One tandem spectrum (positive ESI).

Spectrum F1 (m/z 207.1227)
85.0285 3 | 87.0440 5 C4H7O2+ | 89.0598 3 | 91.0391 13 C3H7O3+ | 93.0699 3 | 95.0492 3 | 99.0444 2 | 101.0598 3 |
105.0699 3 | 109.0648 2 | 111.0441 2 | 113.0596 8 C6H9O2+ (C3H10O3 lost) | 117.0910 38 C6H13O2+ (C3H6O3 lost) | 119.0856 6 | 121.0648 2 | 123.0806 2 |
131.0704 100 C6H11O3+ (C3H8O2 lost) | 133.0649 2 | 133.1014 2 | 143.0856 3 | 147.0807 6 | 161.0964 7 | 165.0912 3 | 189.0545 2 |
189.0909 6 | 189.1272 2
Annotation: Ion C9H19O5+, likely [M+H]+ of C9H18O5; structure open. Estimated probability 0.96. RT = 3.2 min

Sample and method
Source given for the study: environmental samples
MS platform: Q Exactive
Study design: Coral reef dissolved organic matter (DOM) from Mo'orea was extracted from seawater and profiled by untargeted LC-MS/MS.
Material: seawater DOM (PPL extract)
Method: Q Exactive LC-MS/MS, PPL extract
Setting: coral reef, Mo'orea
Dataset: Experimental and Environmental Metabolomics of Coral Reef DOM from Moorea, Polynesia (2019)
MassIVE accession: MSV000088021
